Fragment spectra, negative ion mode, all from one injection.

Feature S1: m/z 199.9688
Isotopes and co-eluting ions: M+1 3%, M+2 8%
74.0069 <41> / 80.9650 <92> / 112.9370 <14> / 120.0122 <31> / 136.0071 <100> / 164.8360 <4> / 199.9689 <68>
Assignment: [M-H]- of Cysteine-S-sulfate (C3H7NO5S2); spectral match. OS(=O)(=O)SCC(N)C(=O)O. Belongs to Organic acids and derivatives > Carboxylic acids and derivatives. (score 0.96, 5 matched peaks). Retention 41 s. Collision energy 30.
Assigned peaks: 74.0069: C2H4NS- | 80.9650: HO3S- | 112.9370: HO3S2- (loss of C3H5NO2) | 120.0122: C3H6NO2S- (loss of SO3) | 136.0071: C3H6NO3S- (loss of O2S) | 199.9689: C3H6NO5S2- (precursor)

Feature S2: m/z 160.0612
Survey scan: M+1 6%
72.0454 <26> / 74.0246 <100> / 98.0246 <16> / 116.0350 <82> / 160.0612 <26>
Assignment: Level 2: C6H11NO4 | [M-H]- | CC(=O)NC(C(=O)O)C(C)O. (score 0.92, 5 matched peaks). Retention 58 s. Collision energy 30.
Assigned peaks: 72.0454: C3H6NO- (loss of C3H4O3) | 74.0246: C2H4NO2- glycinate | 98.0246: C4H4NO2- (loss of C2H6O2) | 116.0350: C4H6NO3- (loss of C2H4O) | 160.0612: C6H10NO4- (precursor)

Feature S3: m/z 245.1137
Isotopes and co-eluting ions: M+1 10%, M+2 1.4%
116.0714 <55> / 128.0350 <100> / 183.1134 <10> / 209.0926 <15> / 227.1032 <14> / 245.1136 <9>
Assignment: The ion is C10H17N2O5-. Retention 94 s. Collision energy 30.
Assigned peaks: 116.0714: C5H10NO2- | 128.0350: C5H6NO3- | 183.1134: C9H15N2O2- (loss of CH2O3) | 209.0926: C10H13N2O3- (loss of 2 H2O) | 227.1032: C10H15N2O4- (loss of H2O) | 245.1136: C10H17N2O5- (precursor)

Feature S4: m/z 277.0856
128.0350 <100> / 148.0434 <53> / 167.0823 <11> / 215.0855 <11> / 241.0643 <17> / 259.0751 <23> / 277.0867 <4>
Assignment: Neutral formula C10H18N2O5S ([M-H]-); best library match gamma-Glutamylmethionine, SMILES CSCCC(N=C(O)CCC(N)C(=O)O)C(=O)O. Stereochemistry is not determined. (Carboxylic acids and derivatives). Retention 99 s. Collision energy 30.
Assigned peaks: 128.0350: C5H6NO3- | 148.0434: C5H10NO2S- | 167.0823: C8H11N2O2- | 215.0855: C9H15N2O2S- (loss of CH2O3) | 241.0643: C10H13N2O3S- (loss of 2 H2O) | 259.0751: C10H15N2O4S- (loss of H2O) | 277.0867: C10H17N2O5S- (precursor)

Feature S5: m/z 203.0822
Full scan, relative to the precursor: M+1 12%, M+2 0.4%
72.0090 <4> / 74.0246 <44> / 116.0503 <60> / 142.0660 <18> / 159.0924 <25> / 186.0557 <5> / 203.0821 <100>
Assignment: Tryptophan, C11H12N2O2, [M-H]-, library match (level 2). SMILES NC(Cc1c[nH]c2ccccc12)C(=O)O. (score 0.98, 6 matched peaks). Retention 185 s. Collision energy 30.
Assigned peaks: 72.0090: C2H2NO2- | 74.0246: C2H4NO2- glycinate | 116.0503: C8H6N- (*c1c[nH]c2ccccc12) | 142.0660: C10H8N- (loss of CH3NO2) | 159.0924: C10H11N2- (loss of CO2) | 186.0557: C11H8NO2- (loss of NH3) | 203.0821: C11H11N2O2- (precursor)

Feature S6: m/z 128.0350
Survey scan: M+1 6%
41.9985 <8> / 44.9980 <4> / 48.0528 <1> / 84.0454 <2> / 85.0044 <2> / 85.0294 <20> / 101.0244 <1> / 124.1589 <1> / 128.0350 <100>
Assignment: The ion is C5H6NO3-. Possibly formed in the source. Retention 190 s. Collision energy 30.
Assigned peaks: 41.9985: CNO- (loss of C4H6O2) | 44.9980: CHO2- (loss of C4H5NO) | 84.0454: C4H6NO- (loss of CO2) | 85.0294: C4H5O2- (loss of HNCO) | 101.0244: C4H5O3- (loss of HCN) | 128.0350: C5H6NO3- (precursor)

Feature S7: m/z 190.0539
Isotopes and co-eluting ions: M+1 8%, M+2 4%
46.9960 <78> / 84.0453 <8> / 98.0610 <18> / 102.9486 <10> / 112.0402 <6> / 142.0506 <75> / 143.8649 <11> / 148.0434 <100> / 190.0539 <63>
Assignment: [M-H]-, C7H13NO3S, CSCCC(N=C(C)O)C(=O)O, N-acetyl-dl-methionine [level 2] Regioisomers cannot be ruled out by MS2. Compound class: Organic acids and derivatives > Carboxylic acids and derivatives. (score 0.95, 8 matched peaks). Retention 193 s. Collision energy 30.
Assigned peaks: 46.9960: CH3S- | 84.0453: C4H6NO- | 98.0610: C5H8NO- (loss of C2H4O2S) | 112.0402: C5H6NO2- (loss of C2H6OS) | 142.0506: C6H8NO3- (loss of CH4S) | 148.0434: C5H10NO2S- (loss of C2H2O) | 190.0539: C7H12NO3S- (precursor)

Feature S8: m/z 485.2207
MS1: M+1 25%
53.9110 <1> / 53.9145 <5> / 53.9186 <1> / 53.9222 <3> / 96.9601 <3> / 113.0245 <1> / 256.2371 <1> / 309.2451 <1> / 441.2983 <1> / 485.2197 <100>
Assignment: No annotation. Retention 270 s. Collision energy 30.

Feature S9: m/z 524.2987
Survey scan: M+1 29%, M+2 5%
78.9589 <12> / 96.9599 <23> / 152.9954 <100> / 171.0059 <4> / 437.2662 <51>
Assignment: LPS 18:0, C24H48NO9P, [M-H]- (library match). The spectrum gives chain length, not branching or attachment site. Class: lysophosphatidylserine. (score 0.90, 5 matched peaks). Retention 291 s. Collision energy 30.
Assigned peaks: 78.9589: O3P- | 152.9954: C3H6O5P- | 171.0059: C3H8O6P- | 437.2662: C21H42O7P- (loss of C3H5NO2)

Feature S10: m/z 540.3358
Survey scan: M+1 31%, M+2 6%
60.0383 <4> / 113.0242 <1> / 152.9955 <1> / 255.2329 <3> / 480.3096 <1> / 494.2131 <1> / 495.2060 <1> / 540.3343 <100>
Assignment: Not annotated. Retention 328 s. Collision energy 30.

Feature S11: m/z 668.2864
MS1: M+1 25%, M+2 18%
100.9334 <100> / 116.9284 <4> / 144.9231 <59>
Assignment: No annotation. Retention 377 s. Collision energy 30.

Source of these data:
Species: Mus musculus
Instrument: Thermo Orbitrap Exploris 120
Run details: material: ileal contents; dose: 0 mg/kg; time: 8 weeks; strain: C57BL/6J; treatment: saline control (gavage); extract: 80% methanol-water
Dataset: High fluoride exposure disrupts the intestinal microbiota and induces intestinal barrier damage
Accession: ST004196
